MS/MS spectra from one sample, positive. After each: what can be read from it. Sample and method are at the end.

{"id": 1, "precursor_mz": 227.1755, "z": "1+", "peak_list": [[100.113, 100, "C6H14N+ loss of C6H9NO2"], [227.175, 47, "C12H23N2O2+ precursor"], [209.165, 30, "C12H21N2O+ loss of H2O"], [83.086, 4, "C6H11+ loss of C6H12N2O2"], [96.081, 3], [121.101, 2], [114.092, 2], [167.070, 2], [135.081, 2], [163.075, 2]]}
Composition C12H23N2O2+; not identified further. It comes off at 165 s.

{"id": 2, "precursor_mz": 283.1752, "z": "1+", "peak_list": [[89.060, 100, "C4H9O2+ (piece *CCOCCO)"], [133.086, 46], [177.113, 8, "C8H17O4+ (piece *CCOCCOCCOCCO)"], [265.118, 3], [266.102, 3], [87.045, 2, "C4H7O2+ loss of C8H20O5"]]}
Putatively Hexaethylene glycol (C12H26O7, [M+H]+): OCCOCCOCCOCCOCCOCCO. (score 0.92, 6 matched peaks). It comes off at 165 s.

{"id": 3, "precursor_mz": 171.0653, "z": "1+", "peak_list": [[135.044, 100, "C8H7O2+ loss of 2 H2O"], [125.060, 85, "C7H9O2+ loss of CH2O2"], [79.055, 52, "C6H7+ loss of C2H4O4"], [107.050, 44, "C7H7O+ loss of CH2O2 + H2O"], [153.055, 42, "C8H9O3+ loss of H2O"], [111.044, 41, "C6H7O2+ loss of C2H4O2"], [171.065, 30, "C8H11O4+ precursor"], [97.065, 23, "C6H9O+ loss of C2H2O3"], [109.065, 17, "C7H9O+ loss of CH2O3"], [81.070, 17, "C6H9+ loss of C2H2O4"], [95.050, 13, "C6H7O+ loss of C2H4O3"], [77.039, 8], [97.029, 8], [83.050, 6, "C5H7O+ loss of C3H4O3"], [107.086, 5], [139.039, 4], [100.112, 4], [109.102, 4], [111.081, 4], [125.096, 3], [153.090, 3], [93.070, 2, "C7H9+ loss of CH2O4"]]}
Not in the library, but it fragments like Hydroxyphenyllactic acid (O=C(O)C(O)Cc1ccc(O)cc1) offset by -12.0000 = -C. Likely C8H10O4, observed as [M+H]+. The formula is firmer than the structure. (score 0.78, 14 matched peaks). It comes off at 167 s.

{"id": 4, "precursor_mz": 337.1394, "z": "1+", "peak_list": [[337.140, 100, "C16H21N2O6+ precursor"], [319.129, 33, "C16H19N2O5+ loss of H2O"], [305.114, 13, "C15H17N2O5+ loss of CH4O"], [123.081, 11], [291.133, 11], [319.166, 9], [277.118, 9, "C14H17N2O4+ loss of C2H4O2"], [320.113, 8, "C16H18NO6+ loss of NH3"], [301.117, 7], [275.139, 6, "C15H19N2O3+ loss of CH2O3"], [99.044, 6, "C5H7O2+"], [319.092, 6], [259.108, 5, "C14H15N2O3+ loss of C2H6O3"], [97.065, 5, "C6H9O+"], [287.103, 5, "C15H15N2O4+ loss of CH6O2"], [124.076, 5, "C7H10NO+"], [273.118, 5], [305.150, 4], [137.060, 4, "C8H9O2+"], [274.108, 4, "C15H16NO4+ loss of CH5NO2"], [293.151, 4, "C15H21N2O4+ loss of CO2"], [292.118, 4, "C15H18NO5+ loss of CH3NO"]]}
Composition C16H21N2O6+; not identified further. It comes off at 163 s.

{"id": 5, "precursor_mz": 309.1444, "z": "1+", "peak_list": [[309.145, 100, "C15H21N2O5+ precursor"], [291.134, 34, "C15H19N2O4+ loss of H2O"], [291.098, 13], [292.119, 10, "C15H18NO5+ loss of NH3"], [273.123, 9, "C15H17N2O3+ loss of 2 H2O"], [277.119, 8, "C14H17N2O4+ loss of CH4O"], [263.138, 6], [246.113, 6, "C14H16NO3+ loss of CH5NO2"], [247.145, 6, "C14H19N2O2+ loss of CH2O3"], [124.076, 6, "C7H10NO+ loss of C8H11NO4"], [264.123, 5], [123.081, 5], [223.109, 4, "C11H15N2O3+ loss of C4H6O2"], [249.125, 4], [265.153, 4], [231.116, 4], [292.082, 4], [232.097, 4, "C13H14NO3+ loss of C2H7NO2"], [218.118, 4, "C13H16NO2+ loss of C2H5NO3"], [136.076, 4, "C8H10NO+ loss of C7H11NO4"], [259.109, 4, "C14H15N2O3+ loss of CH6O2"], [273.086, 4]]}
Composition C15H21N2O5+; not identified further. It comes off at 162 s.

{"id": 6, "precursor_mz": 188.0919, "z": "1+", "peak_list": [[128.071, 100, "C6H10NO2+ loss of C2H4O2"], [146.081, 81, "C6H12NO3+ loss of C2H2O"], [114.055, 46, "C5H8NO2+ loss of C3H6O2"], [156.066, 35, "C7H10NO3+ loss of CH4O"], [171.065, 35, "C8H11O4+ loss of NH3"], [86.061, 19, "C4H8NO+ loss of C4H6O3"], [125.060, 16, "C7H9O2+ loss of CH5NO2"], [96.045, 14, "C5H6NO+ loss of C3H8O3"], [135.044, 12, "C8H7O2+ loss of 2 H2O + NH3"], [153.055, 10, "C8H9O3+ loss of H2O + NH3"], [188.092, 9, "C8H14NO4+ precursor"], [110.068, 8], [111.045, 6, "C6H7O2+ loss of C2H7NO2"], [82.029, 5, "C4H4NO+ loss of C4H10O3"], [109.065, 5, "C7H9O+ loss of CH5NO3"], [142.086, 5, "C7H12NO2+ loss of CH2O2"], [79.055, 4, "C6H7+ loss of C2H7NO4"], [107.050, 3], [98.061, 3], [129.055, 3], [142.050, 3], [81.070, 3]]}
C8H14NO4+; most likely C8H13NO4 as [M+H]+. No structure assigned. It comes off at 166 s.
Ranked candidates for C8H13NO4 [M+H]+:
  methyl (2S,4R)-1-acetyl-4-hydroxypyrrolidine-2-carboxylate, COC(=O)C1CC(O)CN1C(C)=O: 0.09
  methyl (Z)-2-acetamido-4-methoxybut-2-enoate, COCC=C(NC(C)=O)C(=O)OC: 0.06
  something else: 0.85

{"id": 7, "precursor_mz": 174.1126, "z": "1+", "peak_list": [[97.065, 100, "C6H9O+ loss of C2H7NO2"], [146.060, 38], [111.081, 18, "C7H11O+ loss of CH5NO2"], [139.075, 12, "C8H11O2+ loss of H2O + NH3"], [157.086, 8, "C8H13O3+ loss of NH3"], [93.070, 2], [115.076, 2]]}
C8H16NO3+; most likely C8H12O3 as [M+NH4]+. No structure assigned. It comes off at 163 s.

{"id": 8, "precursor_mz": 283.1752, "z": "1+", "peak_list": [[89.060, 100, "C4H9O2+ (piece *CCOCCO)"], [133.086, 48], [283.171, 25], [177.112, 7, "C8H17O4+ (piece *CCOCCOCCOCCO)"], [265.118, 4], [266.101, 4], [138.103, 3], [238.107, 2], [87.045, 2, "C4H7O2+ loss of C8H20O5"], [239.150, 2, "C10H23O6+ loss of C2H4O"]]}
[M+H]+, C12H26O7, OCCOCCOCCOCCOCCOCCO, Hexaethylene glycol [level 2]. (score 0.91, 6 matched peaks). It comes off at 159 s.

{"id": 9, "precursor_mz": 204.1232, "z": "1+", "peak_list": [[109.065, 100, "C7H9O+ loss of C2H9NO3"], [169.086, 66, "C9H13O3+ loss of H2O + NH3"], [123.081, 25], [81.071, 16, "C6H9+ loss of C3H9NO4"], [141.091, 12, "C8H13O2+ loss of CH5NO2"], [111.044, 10, "C6H7O2+ loss of C3H11NO2"], [127.076, 6, "C7H11O2+ loss of C2H7NO2"], [111.081, 4], [79.055, 3], [97.065, 2], [99.081, 2], [187.097, 2], [172.097, 2]]}
Composition C9H18NO4+; not identified further. It comes off at 165 s.

{"id": 10, "precursor_mz": 220.1180, "z": "1+", "peak_list": [[185.081, 100, "C9H13O4+ loss of H2O + NH3"], [153.055, 40, "C8H9O3+ loss of CH9NO2"], [135.044, 40, "C8H7O2+ loss of CH11NO3"], [125.060, 26, "C7H9O2+ loss of C2H9NO3"], [97.065, 25, "C6H9O+ loss of C3H9NO4"], [167.070, 24, "C9H11O3+ loss of 2 H2O + NH3"], [203.092, 22, "C9H15O5+ loss of NH3"], [139.076, 12, "C8H11O2+ loss of CH7NO3"], [107.050, 11, "C7H7O+ loss of C2H11NO4"], [157.086, 10, "C8H13O3+ loss of CH5NO2"], [103.039, 9, "C4H7O3+ loss of C5H11NO2"], [101.060, 9, "C5H9O2+ loss of C4H9NO3"], [143.070, 8, "C7H11O3+ loss of C2H7NO2"], [202.122, 7], [79.055, 7, "C6H7+ loss of C3H11NO5"], [115.076, 7, "C6H11O2+ loss of C3H7NO3"], [178.061, 6], [111.044, 6, "C6H7O2+ loss of C3H11NO3"], [128.071, 6], [171.065, 6, "C8H11O4+ loss of CH7NO"], [123.081, 6], [111.081, 5, "C7H11O+ loss of C2H7NO4"]]}
C9H18NO5+; most likely C9H14O5 as [M+NH4]+. No structure assigned. It comes off at 163 s.

{"id": 11, "precursor_mz": 157.0860, "z": "1+", "peak_list": [[97.065, 100, "C6H9O+ loss of C2H4O2"], [111.081, 39, "C7H11O+ loss of CH2O2"], [93.070, 17, "C7H9+ loss of CH2O2 + H2O"], [139.075, 8, "C8H11O2+ loss of H2O"], [95.086, 7, "C7H11+ loss of CH2O3"], [79.055, 3], [91.055, 2], [115.076, 2]]}
Composition C8H13O3+; not identified further. Class: Lactones. It comes off at 168 s.

{"id": 12, "precursor_mz": 215.0915, "z": "1+", "peak_list": [[169.086, 100, "C9H13O3+ loss of CH2O2"], [109.065, 96, "C7H9O+ loss of C3H6O4"], [81.071, 76, "C6H9+ loss of C4H6O5"], [179.070, 44, "C10H11O3+ loss of 2 H2O"], [151.076, 38, "C9H11O2+ loss of CH2O2 + H2O"], [137.060, 29, "C8H9O2+ loss of C2H6O3"], [123.081, 27], [155.070, 24, "C8H11O3+ loss of C2H4O2"], [127.076, 23, "C7H11O2+ loss of C3H4O3"], [111.045, 23, "C6H7O2+ loss of C4H8O3"], [197.081, 22, "C10H13O4+ loss of H2O"], [215.090, 16, "C10H15O5+ precursor"], [107.086, 12, "C8H11+ loss of C2H4O5"], [111.081, 11, "C7H11O+ loss of C3H4O4"], [79.055, 9, "C6H7+ loss of C4H8O5"], [95.050, 8, "C6H7O+ loss of C4H8O4"], [97.065, 7, "C6H9O+ loss of C4H6O4"], [93.070, 7, "C7H9+ loss of C3H6O5"], [95.086, 7, "C7H11+ loss of C3H4O5"], [105.070, 6, "C8H9+ loss of C2H6O5"], [141.091, 6, "C8H13O2+ loss of C2H2O3"], [137.096, 5]]}
C10H15O5+; most likely C10H14O5 as [M+H]+. No structure assigned. It comes off at 159 s.

{"id": 13, "precursor_mz": 300.2017, "z": "1+", "peak_list": [[89.060, 100, "C4H9O2+ (piece *CCOCCO)"], [133.086, 60], [283.175, 45, "C12H27O7+ loss of NH3"], [177.112, 17], [195.123, 4], [239.149, 4], [87.045, 2]]}
Hexaethylene glycol, OCCOCCOCCOCCOCCOCCO; C12H26O7, [M+NH4]+. No standard was run. Class: Organooxygen compounds. It comes off at 160 s.
Ranked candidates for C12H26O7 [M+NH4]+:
  Hexaethylene glycol, OCCOCCOCCOCCOCCOCCO: 0.95
  something else: 0.05

{"id": 14, "precursor_mz": 188.0918, "z": "1+", "peak_list": [[128.071, 100, "C6H10NO2+ loss of C2H4O2"], [146.081, 77, "C6H12NO3+ loss of C2H2O"], [114.055, 47, "C5H8NO2+ loss of C3H6O2"], [156.066, 35, "C7H10NO3+ loss of CH4O"], [86.061, 18, "C4H8NO+ loss of C4H6O3"], [96.045, 13, "C5H6NO+ loss of C3H8O3"], [171.065, 9, "C8H11O4+ loss of NH3"], [188.092, 8, "C8H14NO4+ precursor"], [82.029, 5, "C4H4NO+ loss of C4H10O3"], [125.060, 4, "C7H9O2+ loss of CH5NO2"], [129.055, 3], [98.061, 3], [111.045, 3], [142.050, 3], [135.044, 3], [170.081, 3], [84.045, 3], [153.055, 3], [142.086, 2], [110.069, 2]]}
C8H14NO4+; most likely C8H13NO4 as [M+H]+. No structure assigned. It comes off at 160 s.
Ranked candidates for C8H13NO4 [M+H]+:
  methyl (2S,4R)-1-acetyl-4-hydroxypyrrolidine-2-carboxylate, COC(=O)C1CC(O)CN1C(C)=O: 0.09
  methyl (Z)-2-acetamido-4-methoxybut-2-enoate, COCC=C(NC(C)=O)C(=O)OC: 0.06
  something else: 0.85

{"id": 15, "precursor_mz": 174.1125, "z": "1+", "peak_list": [[97.065, 100, "C6H9O+ loss of C2H7NO2"], [111.081, 19, "C7H11O+ loss of CH5NO2"], [139.075, 11, "C8H11O2+ loss of H2O + NH3"], [157.086, 8, "C8H13O3+ loss of NH3"], [115.076, 2], [93.070, 2]]}
C8H16NO3+; most likely C8H12O3 as [M+NH4]+. No structure assigned. It comes off at 157 s.

{"id": 16, "precursor_mz": 400.1815, "z": "1+", "peak_list": [[155.034, 100, "C7H7O4+"], [169.050, 80, "C8H9O4+"], [365.125, 67], [127.039, 65, "C6H7O3+"], [111.044, 46, "C6H7O2+"], [383.137, 46], [99.045, 44, "C5H7O2+"], [187.060, 44, "C8H11O5+"], [347.113, 42], [319.118, 41], [97.029, 35, "C5H5O2+"], [85.029, 32, "C4H5O2+"], [365.087, 29], [301.107, 27], [87.045, 22, "C4H7O2+"], [145.050, 21, "C6H9O4+"], [173.045, 21, "C7H9O5+"], [337.128, 21], [329.102, 21], [273.114, 20], [83.050, 20, "C5H7O+"], [337.093, 18]]}
C15H30NO11+; most likely C15H26O11 as [M+NH4]+. No structure assigned. It comes off at 165 s.

{"id": 17, "precursor_mz": 263.1391, "z": "1+", "peak_list": [[263.139, 100, "C14H19N2O3+ precursor"], [245.129, 23, "C14H17N2O2+ loss of H2O"], [245.092, 12], [231.114, 9, "C13H15N2O2+ loss of CH4O"], [227.082, 6], [217.135, 4, "C13H17N2O+ loss of CH2O2"], [139.075, 4, "C8H11O2+ loss of C6H8N2O"], [213.102, 4, "C13H13N2O+ loss of CH6O2"], [141.091, 3, "C8H13O2+ loss of C6H6N2O"], [158.097, 3, "C11H12N+ loss of C3H7NO3"], [97.065, 3, "C6H9O+ loss of C8H10N2O2"], [79.022, 3], [216.103, 2, "C13H14NO2+ loss of CH5NO"], [135.081, 2], [246.113, 2, "C14H16NO3+ loss of NH3"], [203.118, 2, "C12H15N2O+ loss of C2H4O2"], [115.039, 2, "C5H7O3+ loss of C9H12N2"], [123.081, 2], [149.096, 2, "C10H13O+ loss of C4H6N2O2"], [83.050, 2, "C5H7O+ loss of C9H12N2O2"], [217.097, 2, "C12H13N2O2+ loss of C2H6O"], [95.050, 2, "C6H7O+ loss of C8H12N2O2"]]}
Composition C14H19N2O3+; not identified further. It comes off at 159 s.

{"id": 18, "precursor_mz": 300.2017, "z": "1+", "peak_list": [[89.060, 100, "C4H9O2+ (piece *CCOCCO)"], [133.086, 63], [283.175, 46, "C12H27O7+ loss of NH3"], [177.112, 17], [195.123, 4, "C8H19O5+ (piece *OCCOCCOCCOCCO)"], [239.149, 4]]}
Hexaethylene glycol, OCCOCCOCCOCCOCCOCCO; C12H26O7, [M+NH4]+. No standard was run. Class: Organooxygen compounds. It comes off at 166 s.
Ranked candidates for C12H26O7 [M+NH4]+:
  Hexaethylene glycol, OCCOCCOCCOCCOCCOCCO: 0.95
  something else: 0.05

{"id": 19, "precursor_mz": 169.0860, "z": "1+", "peak_list": [[109.065, 100, "C7H9O+ loss of C2H4O2"], [123.081, 47], [81.071, 41, "C6H9+ loss of C3H4O3"], [111.044, 13, "C6H7O2+ loss of C3H6O"], [79.055, 10, "C6H7+ loss of C3H6O3"], [169.086, 9, "C9H13O3+ precursor"], [127.076, 5, "C7H11O2+ loss of C2H2O"], [151.076, 4, "C9H11O2+ loss of H2O"], [141.091, 4], [95.086, 3], [95.050, 3], [99.081, 2]]}
Composition C9H13O3+; not identified further. It comes off at 167 s.

{"id": 20, "precursor_mz": 157.0860, "z": "1+", "peak_list": [[97.065, 100, "C6H9O+ loss of C2H4O2"], [111.081, 36, "C7H11O+ loss of CH2O2"], [93.070, 15, "C7H9+ loss of CH2O2 + H2O"], [139.075, 9], [95.086, 6, "C7H11+ loss of CH2O3"], [79.055, 3, "C6H7+ loss of C2H6O3"], [115.076, 2], [91.055, 2, "C7H7+ loss of CH6O3"]]}
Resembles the [M+H]+ spectrum of Godecke (O=C1CC2(CCCCC2)CO1, m/z 155.1067); the precursor differs by +O -CH2. Likely C8H12O3, observed as [M+H]+. The scaffold is a hypothesis. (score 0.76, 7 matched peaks). It comes off at 162 s.

{"id": 21, "precursor_mz": 215.0916, "z": "1+", "peak_list": [[109.065, 100, "C7H9O+ loss of C3H6O4"], [81.071, 87, "C6H9+ loss of C4H6O5"], [179.070, 39, "C10H11O3+ loss of 2 H2O"], [137.060, 35, "C8H9O2+ loss of C2H6O3"], [155.070, 31, "C8H11O3+ loss of C2H4O2"], [151.076, 30, "C9H11O2+ loss of CH2O2 + H2O"], [169.086, 22, "C9H13O3+ loss of CH2O2"], [197.081, 17, "C10H13O4+ loss of H2O"], [107.086, 13, "C8H11+ loss of C2H4O5"], [123.081, 11], [127.076, 10, "C7H11O2+ loss of C3H4O3"], [111.081, 10, "C7H11O+ loss of C3H4O4"], [79.055, 10, "C6H7+ loss of C4H8O5"], [215.090, 9, "C10H15O5+ precursor"], [95.050, 7, "C6H7O+ loss of C4H8O4"], [97.065, 7, "C6H9O+ loss of C4H6O4"], [93.070, 7, "C7H9+ loss of C3H6O5"], [113.060, 7, "C6H9O2+ loss of C4H6O3"], [95.086, 6, "C7H11+ loss of C3H4O5"], [105.070, 6, "C8H9+ loss of C2H6O5"], [91.055, 5, "C7H7+ loss of C3H8O5"], [137.096, 4]]}
C10H15O5+; most likely C10H14O5 as [M+H]+. No structure assigned. It comes off at 165 s.

{"id": 22, "precursor_mz": 264.1441, "z": "1+", "peak_list": [[169.086, 100, "C9H13O3+ loss of C2H9NO3"], [183.102, 29, "C10H15O3+ loss of CH7NO3"], [127.076, 26, "C7H11O2+ loss of C4H11NO4"], [109.065, 26, "C7H9O+ loss of C4H13NO5"], [145.086, 22, "C7H13O3+ loss of C4H9NO3"], [123.081, 21], [103.039, 20, "C4H7O3+ loss of C7H15NO3"], [229.107, 12, "C11H17O5+ loss of H2O + NH3"], [211.097, 10, "C11H15O4+ loss of 2 H2O + NH3"], [246.111, 9], [121.101, 7], [111.044, 6, "C6H7O2+ loss of C5H15NO4"], [193.086, 6, "C11H13O3+ loss of H9NO3"], [99.081, 6, "C6H11O+ loss of C5H11NO5"], [155.070, 5, "C8H11O3+ loss of C3H11NO3"], [119.086, 5, "C9H11+ loss of C2H11NO6"], [165.091, 5, "C10H13O2+ loss of CH9NO4"], [141.091, 5, "C8H13O2+ loss of C3H9NO4"], [95.086, 5, "C7H11+ loss of C4H11NO6"], [101.060, 5, "C5H9O2+ loss of C6H13NO4"], [151.075, 5, "C9H11O2+ loss of C2H11NO4"], [132.066, 4]]}
C11H22NO6+; most likely C11H18O6 as [M+NH4]+. No structure assigned. It comes off at 168 s.

{"id": 23, "precursor_mz": 169.0860, "z": "1+", "peak_list": [[123.081, 100], [109.065, 80, "C7H9O+ loss of C2H4O2"], [81.071, 31, "C6H9+ loss of C3H4O3"], [95.050, 19, "C6H7O+ loss of C3H6O2"], [111.044, 10, "C6H7O2+ loss of C3H6O"], [151.076, 10, "C9H11O2+ loss of H2O"], [169.086, 10, "C9H13O3+ precursor"], [79.055, 8, "C6H7+ loss of C3H6O3"], [127.076, 6, "C7H11O2+ loss of C2H2O"], [95.086, 5, "C7H11+ loss of C2H2O3"], [141.091, 3], [105.070, 3], [141.055, 3], [137.023, 3], [133.065, 2], [156.066, 2]]}
Composition C9H13O3+; not identified further. It comes off at 161 s.

{"id": 24, "precursor_mz": 279.1341, "z": "1+", "peak_list": [[279.135, 100, "C14H19N2O4+ precursor"], [261.124, 23, "C14H17N2O3+ loss of H2O"], [163.087, 16, "C9H11N2O+ loss of C5H8O3"], [99.045, 11, "C5H7O2+ loss of C9H12N2O2"], [122.073, 11, "C8H10O+•"], [123.081, 10], [247.108, 8, "C13H15N2O3+ loss of CH4O"], [97.065, 7, "C6H9O+ loss of C8H10N2O3"], [233.131, 5], [217.134, 5, "C13H17N2O+ loss of CH2O3"], [147.092, 5, "C9H11N2+ loss of C5H8O4"], [219.114, 5, "C12H15N2O2+ loss of C2H4O2"], [262.107, 4], [261.161, 4], [165.091, 4], [149.024, 4, "C8H5O3+ loss of C6H14N2O"], [177.103, 3, "C10H13N2O+ loss of C4H6O3"], [135.081, 3], [235.144, 3, "C13H19N2O2+ loss of CO2"], [216.102, 3, "C13H14NO2+ loss of CH5NO2"], [124.076, 3], [234.111, 3]]}
Composition C14H19N2O4+; not identified further. It comes off at 164 s.

{"id": 25, "precursor_mz": 276.1443, "z": "1+", "peak_list": [[155.070, 100, "C8H11O3+ loss of C4H11NO3"], [241.107, 64, "C12H17O5+ loss of H2O + NH3"], [97.065, 55, "C6H9O+ loss of C6H13NO5"], [213.112, 49, "C11H17O4+ loss of CH5NO2"], [195.102, 48, "C11H15O3+ loss of CH7NO3"], [223.097, 43, "C12H15O4+ loss of 2 H2O + NH3"], [113.060, 42, "C6H9O2+ loss of C6H13NO4"], [181.086, 32, "C10H13O3+ loss of C2H9NO3"], [153.091, 27, "C9H13O2+ loss of C3H9NO4"], [177.091, 27, "C11H13O2+ loss of CH9NO4"], [259.118, 25, "C12H19O6+ loss of NH3"], [109.065, 24, "C7H9O+ loss of C5H13NO5"], [127.039, 23, "C6H7O3+ loss of C6H15NO3"], [107.086, 22, "C8H11+ loss of C4H11NO6"], [205.086, 22, "C12H13O3+ loss of H9NO3"], [139.076, 21, "C8H11O2+ loss of C4H11NO4"], [85.065, 19, "C5H9O+ loss of C7H13NO5"], [135.081, 17], [99.045, 16, "C5H7O2+ loss of C7H15NO4"], [95.050, 14, "C6H7O+ loss of C6H15NO5"], [258.152, 14], [111.044, 13, "C6H7O2+ loss of C6H15NO4"]]}
Composition C12H22NO6+; not identified further. It comes off at 160 s.

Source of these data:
Source given for the study: environmental samples
Mass spectrometer: Q Exactive
Sample: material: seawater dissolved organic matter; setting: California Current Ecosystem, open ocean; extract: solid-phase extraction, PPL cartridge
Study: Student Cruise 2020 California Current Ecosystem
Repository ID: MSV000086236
